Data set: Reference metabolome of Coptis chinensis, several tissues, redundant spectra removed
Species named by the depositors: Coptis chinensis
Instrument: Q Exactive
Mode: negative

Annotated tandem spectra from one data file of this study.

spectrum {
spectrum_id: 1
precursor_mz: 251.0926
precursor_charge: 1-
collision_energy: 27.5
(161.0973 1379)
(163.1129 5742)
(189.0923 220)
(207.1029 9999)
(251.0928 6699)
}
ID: Ion formula C13H15O5-; adduct and structure open.
Peak formulas, by exact mass: 161.0973 C11H13O- (C2H2O4 lost); 163.1129 C11H15O- (C2O4 lost); 207.1029 C12H15O3- (CO2 lost); 251.0928 C13H15O5- (precursor)

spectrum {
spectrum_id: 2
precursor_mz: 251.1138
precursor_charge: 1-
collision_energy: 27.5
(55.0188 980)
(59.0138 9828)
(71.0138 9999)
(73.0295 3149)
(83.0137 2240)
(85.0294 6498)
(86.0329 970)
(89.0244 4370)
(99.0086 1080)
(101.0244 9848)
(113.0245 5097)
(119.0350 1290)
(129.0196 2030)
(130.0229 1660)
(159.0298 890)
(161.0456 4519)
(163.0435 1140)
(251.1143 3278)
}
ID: Ion formula C10H19O7-; adduct and structure open.
Peak formulas, by exact mass: 55.0188 C3H3O-; 59.0138 C2H3O2-; 71.0138 C3H3O2-; 73.0295 C3H5O2-; 83.0137 C4H3O2-; 85.0294 C4H5O2-; 89.0244 C3H5O3-; 99.0086 C4H3O3-; 101.0244 C4H5O3-; 113.0245 C5H5O3-; 119.0350 C4H7O4-; 129.0196 C5H5O4-; 161.0456 C6H9O5- (C4H10O2 lost); 251.1143 C10H19O7- (precursor)

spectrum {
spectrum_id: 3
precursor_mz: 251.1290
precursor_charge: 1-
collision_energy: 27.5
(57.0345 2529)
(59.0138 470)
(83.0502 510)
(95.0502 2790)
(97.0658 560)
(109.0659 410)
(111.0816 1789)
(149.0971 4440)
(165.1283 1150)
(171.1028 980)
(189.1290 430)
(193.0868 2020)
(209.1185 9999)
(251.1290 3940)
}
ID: Likely formula C14H20O4 ([M-H]-, ion C14H19O4-).
Structure candidates for C14H20O4 [M-H]-, most likely first: 3,8-diacetyldec-5-ene-2,9-dione, CC(=O)C(CC=CCC(C(C)=O)C(C)=O)C(C)=O: 12%; 1-[4-(3-oxobutanoyl)cyclohexyl]butane-1,3-dione, CC(=O)CC(=O)C1CCC(C(=O)CC(C)=O)CC1: 8%; CC(=O)Cc1ccc(CCCCCCC(=O)O)o1 (in silico): 3%; something else: 77%
Peak formulas, by exact mass: 57.0345 C3H5O-; 59.0138 C2H3O2-; 83.0502 C5H7O-; 95.0502 C6H7O-; 97.0658 C6H9O-; 109.0659 C7H9O-; 111.0816 C7H11O-; 149.0971 C10H13O-; 165.1283 C11H17O- (C3H2O3 lost); 171.1028 C9H15O3- (C5H4O lost); 189.1290 C13H17O- (CH2O3 lost); 193.0868 C11H13O3- (C3H6O lost); 209.1185 C12H17O3- (C2H2O lost); 251.1290 C14H19O4- (precursor)

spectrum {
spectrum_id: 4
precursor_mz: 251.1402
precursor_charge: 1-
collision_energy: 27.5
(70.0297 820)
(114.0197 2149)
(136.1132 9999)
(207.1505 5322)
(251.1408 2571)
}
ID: Best ion formula, uncertain: C13H19N2O3-.
Peak formulas, by exact mass: 70.0297 C3H4NO-; 114.0197 C4H4NO3-; 136.1132 C9H14N-; 207.1505 C12H19N2O- (CO2 lost); 251.1408 C13H19N2O3- (precursor)

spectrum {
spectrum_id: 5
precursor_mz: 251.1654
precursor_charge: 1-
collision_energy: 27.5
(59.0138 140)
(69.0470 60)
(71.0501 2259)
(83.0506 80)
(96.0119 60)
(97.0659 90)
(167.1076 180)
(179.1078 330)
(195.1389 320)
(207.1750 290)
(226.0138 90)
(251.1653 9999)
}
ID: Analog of FA 18:3;O; mass difference -42.0470, -C3H6. So [M-H]- of C15H24O3. Suggests C3H6 fewer (shorter chain). Treat the relationship as a lead only.
Peak formulas, by exact mass: 59.0138 C2H3O2-; 71.0501 C4H7O-; 97.0659 C6H9O-; 167.1076 C10H15O2- (C5H8O lost); 179.1078 C11H15O2- (C4H8O lost); 195.1389 C12H19O2- (C3H4O lost); 207.1750 C14H23O- (CO2 lost); 251.1653 C15H23O3- (precursor)

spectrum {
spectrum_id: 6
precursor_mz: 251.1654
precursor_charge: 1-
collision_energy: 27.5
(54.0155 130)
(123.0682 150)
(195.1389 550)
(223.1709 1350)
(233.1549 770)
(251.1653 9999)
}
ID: Likely formula C15H24O3 ([M-H]-, ion C15H23O3-).
Peak formulas, by exact mass: 195.1389 C12H19O2- (C3H4O lost); 223.1709 C14H23O2- (CO lost); 233.1549 C15H21O2- (H2O lost); 251.1653 C15H23O3- (precursor)

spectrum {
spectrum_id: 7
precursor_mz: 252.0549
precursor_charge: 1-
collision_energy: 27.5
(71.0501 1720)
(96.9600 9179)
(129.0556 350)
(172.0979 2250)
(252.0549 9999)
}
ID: Likely formula C8H15NO6S ([M-H]-, ion C8H14NO6S-).
Structure candidates for C8H15NO6S [M-H]-, most likely first: 5-(dimethylamino)-2-(sulfooxymethylidene)pentanoic acid, CN(C)CCCC(=COS(=O)(=O)O)C(=O)O: 15%; tert-butyl 3-sulfooxyazetidine-1-carboxylate, CC(C)(C)OC(=O)N1CC(OS(=O)(=O)O)C1: 5%; something else: 80%
Peak formulas, by exact mass: 71.0501 C4H7O-; 96.9600 HO4S-; 172.0979 C8H14NO3- (SO3 lost); 252.0549 C8H14NO6S- (precursor)

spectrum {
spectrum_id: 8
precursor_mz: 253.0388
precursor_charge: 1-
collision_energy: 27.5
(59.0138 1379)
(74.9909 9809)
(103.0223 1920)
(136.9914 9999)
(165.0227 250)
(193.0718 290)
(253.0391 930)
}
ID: C8H13O7S- fits the precursor and fragments; [M-H]- of C8H14O7S. Structure not assigned.
Peak formulas, by exact mass: 59.0138 C2H3O2-; 74.9909 C2H3OS-; 103.0223 C4H7OS-; 136.9914 C3H5O4S-; 253.0391 C8H13O7S- (precursor)

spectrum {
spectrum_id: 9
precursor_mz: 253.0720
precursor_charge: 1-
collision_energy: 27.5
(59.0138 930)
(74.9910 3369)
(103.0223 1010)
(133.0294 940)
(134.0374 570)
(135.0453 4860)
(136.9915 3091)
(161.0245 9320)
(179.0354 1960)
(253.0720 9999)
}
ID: Ion formula C12H13O6-; adduct and structure open. Class: Cinnamic acids and derivatives.
Peak formulas, by exact mass: 59.0138 C2H3O2-; 133.0294 C8H5O2-; 135.0453 C8H7O2-; 161.0245 C9H5O3- (C3H8O3 lost); 179.0354 C9H7O4- (C3H6O2 lost); 253.0720 C12H13O6- (precursor)

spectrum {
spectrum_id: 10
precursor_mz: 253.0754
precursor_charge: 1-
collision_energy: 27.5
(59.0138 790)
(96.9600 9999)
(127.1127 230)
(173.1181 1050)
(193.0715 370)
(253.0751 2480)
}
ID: Likely formula C9H18O6S ([M-H]-, ion C9H17O6S-). Class: Organic sulfuric acids and derivatives.
Peak formulas, by exact mass: 59.0138 C2H3O2-; 96.9600 HO4S-; 173.1181 C9H17O3- (SO3 lost); 253.0751 C9H17O6S- (precursor)

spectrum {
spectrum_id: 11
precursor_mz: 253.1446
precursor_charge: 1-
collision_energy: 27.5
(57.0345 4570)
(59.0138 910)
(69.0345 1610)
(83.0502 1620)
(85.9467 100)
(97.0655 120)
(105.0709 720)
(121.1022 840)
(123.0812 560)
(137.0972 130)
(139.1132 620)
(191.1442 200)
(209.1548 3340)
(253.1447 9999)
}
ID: Likely formula C14H22O4 ([M-H]-, ion C14H21O4-).
Peak formulas, by exact mass: 57.0345 C3H5O-; 59.0138 C2H3O2-; 69.0345 C4H5O-; 83.0502 C5H7O-; 105.0709 C8H9-; 121.1022 C9H13-; 123.0812 C8H11O-; 139.1132 C9H15O-; 191.1442 C13H19O- (CH2O3 lost); 209.1548 C13H21O2- (CO2 lost); 253.1447 C14H21O4- (precursor)

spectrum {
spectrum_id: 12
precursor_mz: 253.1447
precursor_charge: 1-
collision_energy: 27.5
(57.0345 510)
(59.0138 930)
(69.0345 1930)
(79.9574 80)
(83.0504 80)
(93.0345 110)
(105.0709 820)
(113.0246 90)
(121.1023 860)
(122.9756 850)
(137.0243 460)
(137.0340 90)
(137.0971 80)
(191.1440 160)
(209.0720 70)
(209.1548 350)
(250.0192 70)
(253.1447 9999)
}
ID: Likely formula C14H22O4 ([M-H]-, ion C14H21O4-).
Peak formulas, by exact mass: 57.0345 C3H5O-; 59.0138 C2H3O2-; 69.0345 C4H5O-; 83.0504 C5H7O-; 93.0345 C6H5O-; 105.0709 C8H9-; 113.0246 C5H5O3-; 121.1023 C9H13-; 137.0243 C7H5O3-; 137.0971 C9H13O-; 191.1440 C13H19O- (CH2O3 lost); 209.1548 C13H21O2- (CO2 lost); 253.1447 C14H21O4- (precursor)

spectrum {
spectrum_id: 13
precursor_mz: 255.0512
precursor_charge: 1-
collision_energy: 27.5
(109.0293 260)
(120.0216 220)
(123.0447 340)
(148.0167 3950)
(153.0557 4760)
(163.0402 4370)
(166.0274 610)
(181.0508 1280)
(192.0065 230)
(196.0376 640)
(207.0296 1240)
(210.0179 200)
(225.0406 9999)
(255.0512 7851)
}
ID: Likely formula C11H12O7 ([M-H]-, ion C11H11O7-).
Peak formulas, by exact mass: 153.0557 C8H9O3-; 163.0402 C9H7O3- (C2H4O4 lost); 181.0508 C9H9O4- (C2H2O3 lost); 207.0296 C10H7O5- (CH4O2 lost); 225.0406 C10H9O6- (CH2O lost); 255.0512 C11H11O7- (precursor)

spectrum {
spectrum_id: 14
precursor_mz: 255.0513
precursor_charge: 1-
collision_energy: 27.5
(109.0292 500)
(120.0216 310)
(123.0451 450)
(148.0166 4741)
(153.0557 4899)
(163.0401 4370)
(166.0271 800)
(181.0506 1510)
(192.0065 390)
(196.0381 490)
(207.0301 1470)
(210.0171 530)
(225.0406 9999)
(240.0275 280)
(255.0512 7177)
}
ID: Likely formula C11H12O7 ([M-H]-, ion C11H11O7-).
Peak formulas, by exact mass: 109.0292 C6H5O2-; 123.0451 C7H7O2-; 153.0557 C8H9O3-; 163.0401 C9H7O3- (C2H4O4 lost); 181.0506 C9H9O4- (C2H2O3 lost); 207.0301 C10H7O5- (CH4O2 lost); 225.0406 C10H9O6- (CH2O lost); 255.0512 C11H11O7- (precursor)

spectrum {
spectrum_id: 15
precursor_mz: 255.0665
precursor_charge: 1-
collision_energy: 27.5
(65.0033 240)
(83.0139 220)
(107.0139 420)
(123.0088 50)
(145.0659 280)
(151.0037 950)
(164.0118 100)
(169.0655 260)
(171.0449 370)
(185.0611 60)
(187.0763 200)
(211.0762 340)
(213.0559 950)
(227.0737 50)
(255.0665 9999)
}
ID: Pinocembrin, C15H12O4, [M-H]-, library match (level 2). SMILES O=C1CC(c2ccccc2)Oc2cc(O)cc(O)c21.
Peak formulas, by exact mass: 65.0033 C4HO-; 83.0139 C4H3O2-; 169.0655 C12H9O- (C3H2O3 lost); 171.0449 C11H7O2- (C4H4O2 lost); 211.0762 C14H11O2- (CO2 lost); 213.0559 C13H9O3- (C2H2O lost); 255.0665 C15H11O4- (precursor)

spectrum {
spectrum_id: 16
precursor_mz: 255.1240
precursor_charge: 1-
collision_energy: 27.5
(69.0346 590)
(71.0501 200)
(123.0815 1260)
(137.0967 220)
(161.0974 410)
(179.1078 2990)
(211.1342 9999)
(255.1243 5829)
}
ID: Likely formula C13H20O5 ([M-H]-, ion C13H19O5-).
Peak formulas, by exact mass: 69.0346 C4H5O-; 123.0815 C8H11O-; 161.0974 C11H13O- (C2H6O4 lost); 179.1078 C11H15O2- (C2H4O3 lost); 211.1342 C12H19O3- (CO2 lost); 255.1243 C13H19O5- (precursor)

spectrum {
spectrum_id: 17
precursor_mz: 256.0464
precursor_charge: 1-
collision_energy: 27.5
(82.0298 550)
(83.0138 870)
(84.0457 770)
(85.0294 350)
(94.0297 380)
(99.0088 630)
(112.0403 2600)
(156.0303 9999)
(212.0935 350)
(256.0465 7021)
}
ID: Likely formula C10H11NO7 ([M-H]-, ion C10H10NO7-). Class: Carboxylic acids and derivatives.
Peak formulas, by exact mass: 82.0298 C4H4NO-; 83.0138 C4H3O2-; 84.0457 C4H6NO-; 99.0088 C4H3O3-; 112.0403 C5H6NO2-; 156.0303 C6H6NO4-; 256.0465 C10H10NO7- (precursor)

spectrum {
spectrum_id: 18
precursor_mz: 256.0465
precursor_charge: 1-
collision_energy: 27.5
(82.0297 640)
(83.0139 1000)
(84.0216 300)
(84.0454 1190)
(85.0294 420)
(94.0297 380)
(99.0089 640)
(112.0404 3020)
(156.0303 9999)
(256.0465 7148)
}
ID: Likely formula C10H11NO7 ([M-H]-, ion C10H10NO7-). Class: Carboxylic acids and derivatives.
Peak formulas, by exact mass: 82.0297 C4H4NO-; 83.0139 C4H3O2-; 84.0454 C4H6NO-; 85.0294 C4H5O2-; 99.0089 C4H3O3-; 112.0404 C5H6NO2-; 156.0303 C6H6NO4-; 256.0465 C10H10NO7- (precursor)

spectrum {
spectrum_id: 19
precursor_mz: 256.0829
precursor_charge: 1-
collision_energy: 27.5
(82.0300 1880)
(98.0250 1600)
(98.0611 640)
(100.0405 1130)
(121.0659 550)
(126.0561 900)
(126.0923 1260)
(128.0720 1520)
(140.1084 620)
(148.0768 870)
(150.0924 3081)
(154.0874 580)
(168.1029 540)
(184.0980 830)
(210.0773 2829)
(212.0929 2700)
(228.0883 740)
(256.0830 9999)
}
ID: Ion formula C11H14NO6-; adduct and structure open. Class: Carboxylic acids and derivatives.
Peak formulas, by exact mass: 82.0300 C4H4NO-; 98.0250 C4H4NO2-; 98.0611 C5H8NO-; 100.0405 C4H6NO2-; 121.0659 C8H9O-; 126.0561 C6H8NO2-; 126.0923 C7H12NO-; 128.0720 C6H10NO2-; 140.1084 C8H14NO-; 148.0768 C9H10NO-; 150.0924 C9H12NO-; 154.0874 C8H12NO2-; 168.1029 C9H14NO2- (C2O4 lost); 184.0980 C9H14NO3- (C2O3 lost); 210.0773 C10H12NO4- (CH2O2 lost); 212.0929 C10H14NO4- (CO2 lost); 228.0883 C10H14NO5- (CO lost); 256.0830 C11H14NO6- (precursor)

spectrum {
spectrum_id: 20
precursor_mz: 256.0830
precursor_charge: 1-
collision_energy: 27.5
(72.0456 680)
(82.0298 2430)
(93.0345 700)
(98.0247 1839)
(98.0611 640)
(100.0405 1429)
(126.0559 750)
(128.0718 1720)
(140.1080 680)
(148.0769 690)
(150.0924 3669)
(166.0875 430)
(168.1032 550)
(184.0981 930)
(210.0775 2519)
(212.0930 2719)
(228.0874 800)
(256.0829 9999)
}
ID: Ion formula C11H14NO6-; adduct and structure open. Class: Carboxylic acids and derivatives.
Peak formulas, by exact mass: 72.0456 C3H6NO-; 82.0298 C4H4NO-; 93.0345 C6H5O-; 98.0247 C4H4NO2-; 98.0611 C5H8NO-; 100.0405 C4H6NO2-; 126.0559 C6H8NO2-; 128.0718 C6H10NO2-; 140.1080 C8H14NO-; 148.0769 C9H10NO-; 150.0924 C9H12NO-; 166.0875 C9H12NO2- (C2H2O4 lost); 168.1032 C9H14NO2- (C2O4 lost); 184.0981 C9H14NO3- (C2O3 lost); 210.0775 C10H12NO4- (CH2O2 lost); 212.0930 C10H14NO4- (CO2 lost); 228.0874 C10H14NO5- (CO lost); 256.0829 C11H14NO6- (precursor)

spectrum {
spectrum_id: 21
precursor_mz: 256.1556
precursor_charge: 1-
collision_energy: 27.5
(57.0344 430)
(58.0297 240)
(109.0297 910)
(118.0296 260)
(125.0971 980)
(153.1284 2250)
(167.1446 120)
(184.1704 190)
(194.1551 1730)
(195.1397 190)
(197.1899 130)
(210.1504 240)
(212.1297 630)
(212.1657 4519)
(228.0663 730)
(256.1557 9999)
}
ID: Ion formula C13H22NO4-; adduct and structure open.
Peak formulas, by exact mass: 57.0344 C3H5O-; 58.0297 C2H4NO-; 109.0297 C6H5O2-; 118.0296 C7H4NO-; 125.0971 C8H13O-; 153.1284 C10H17O-; 184.1704 C11H22NO- (C2O3 lost); 194.1551 C12H20NO- (CH2O3 lost); 195.1397 C12H19O2- (CH3NO2 lost); 210.1504 C12H20NO2- (CH2O2 lost); 212.1297 C11H18NO3- (C2H4O lost); 212.1657 C12H22NO2- (CO2 lost); 256.1557 C13H22NO4- (precursor)

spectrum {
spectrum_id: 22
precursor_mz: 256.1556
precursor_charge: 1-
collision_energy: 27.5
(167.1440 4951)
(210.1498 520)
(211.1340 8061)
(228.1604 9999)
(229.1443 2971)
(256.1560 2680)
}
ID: Ion formula C13H22NO4-; adduct and structure open.
Peak formulas, by exact mass: 167.1440 C11H19O- (C2H3NO3 lost); 210.1498 C12H20NO2- (CH2O2 lost); 211.1340 C12H19O3- (CH3NO lost); 228.1604 C12H22NO3- (CO lost); 229.1443 C12H21O4- (HCN lost); 256.1560 C13H22NO4- (precursor)

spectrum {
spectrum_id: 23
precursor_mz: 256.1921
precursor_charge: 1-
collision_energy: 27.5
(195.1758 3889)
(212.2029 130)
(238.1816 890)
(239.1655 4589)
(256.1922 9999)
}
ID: Likely formula C14H27NO3 ([M-H]-, ion C14H26NO3-). Class: Fatty Acyls.
Structure candidates for C14H27NO3 [M-H]-, most likely first: 14-amino-14-oxotetradecanoic acid, NC(=O)CCCCCCCCCCCCC(=O)O (in silico): 20%; something else: 80%
Peak formulas, by exact mass: 195.1758 C13H23O- (CH3NO2 lost); 238.1816 C14H24NO2- (H2O lost); 239.1655 C14H23O3- (NH3 lost); 256.1922 C14H26NO3- (precursor)

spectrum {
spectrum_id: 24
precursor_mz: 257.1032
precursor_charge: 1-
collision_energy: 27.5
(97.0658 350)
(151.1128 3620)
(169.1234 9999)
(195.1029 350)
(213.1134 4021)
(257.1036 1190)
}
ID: Likely formula C12H18O6 ([M-H]-, ion C12H17O6-).
Peak formulas, by exact mass: 151.1128 C10H15O-; 169.1234 C10H17O2- (C2O4 lost); 213.1134 C11H17O4- (CO2 lost); 257.1036 C12H17O6- (precursor)

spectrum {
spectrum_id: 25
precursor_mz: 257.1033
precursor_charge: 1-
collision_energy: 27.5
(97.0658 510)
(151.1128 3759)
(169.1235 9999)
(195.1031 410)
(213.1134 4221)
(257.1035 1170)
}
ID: Likely formula C12H18O6 ([M-H]-, ion C12H17O6-).
Peak formulas, by exact mass: 97.0658 C6H9O-; 151.1128 C10H15O-; 169.1235 C10H17O2- (C2O4 lost); 195.1031 C11H15O3- (CH2O3 lost); 213.1134 C11H17O4- (CO2 lost); 257.1035 C12H17O6- (precursor)

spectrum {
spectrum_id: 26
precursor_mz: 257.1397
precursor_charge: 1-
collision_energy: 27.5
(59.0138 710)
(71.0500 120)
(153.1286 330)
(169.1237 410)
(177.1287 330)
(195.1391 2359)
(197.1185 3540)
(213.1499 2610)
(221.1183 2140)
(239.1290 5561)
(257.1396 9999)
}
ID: Ion formula C13H21O5-; adduct and structure open.
Peak formulas, by exact mass: 59.0138 C2H3O2-; 153.1286 C10H17O-; 169.1237 C10H17O2- (C3H4O3 lost); 177.1287 C12H17O- (CH4O4 lost); 195.1391 C12H19O2- (CH2O3 lost); 197.1185 C11H17O3- (C2H4O2 lost); 213.1499 C12H21O3- (CO2 lost); 221.1183 C13H17O3- (2 H2O lost); 239.1290 C13H19O4- (H2O lost); 257.1396 C13H21O5- (precursor)

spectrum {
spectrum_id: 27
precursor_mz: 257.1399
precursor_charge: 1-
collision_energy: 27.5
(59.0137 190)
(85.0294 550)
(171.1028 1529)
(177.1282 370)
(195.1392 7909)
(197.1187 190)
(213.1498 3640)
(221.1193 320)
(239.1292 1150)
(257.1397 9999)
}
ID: Ion formula C13H21O5-; adduct and structure open.
Peak formulas, by exact mass: 85.0294 C4H5O2-; 171.1028 C9H15O3- (C4H6O2 lost); 177.1282 C12H17O- (CH4O4 lost); 195.1392 C12H19O2- (CH2O3 lost); 213.1498 C12H21O3- (CO2 lost); 221.1193 C13H17O3- (2 H2O lost); 239.1292 C13H19O4- (H2O lost); 257.1397 C13H21O5- (precursor)

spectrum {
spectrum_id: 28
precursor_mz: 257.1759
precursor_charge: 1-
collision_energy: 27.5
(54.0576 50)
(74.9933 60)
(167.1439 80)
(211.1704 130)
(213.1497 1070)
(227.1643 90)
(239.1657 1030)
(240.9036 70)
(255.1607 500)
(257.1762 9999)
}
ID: Ion formula C14H25O4-; adduct and structure open.
Peak formulas, by exact mass: 167.1439 C11H19O- (C3H6O3 lost); 211.1704 C13H23O2- (CH2O2 lost); 213.1497 C12H21O3- (C2H4O lost); 239.1657 C14H23O3- (H2O lost); 257.1762 C14H25O4- (precursor)

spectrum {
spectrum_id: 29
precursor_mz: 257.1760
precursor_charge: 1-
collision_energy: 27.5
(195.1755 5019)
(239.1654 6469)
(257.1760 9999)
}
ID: Ion formula C14H25O4-; adduct and structure open. Class: Fatty Acyls.
Peak formulas, by exact mass: 195.1755 C13H23O- (CH2O3 lost); 239.1654 C14H23O3- (H2O lost); 257.1760 C14H25O4- (precursor)
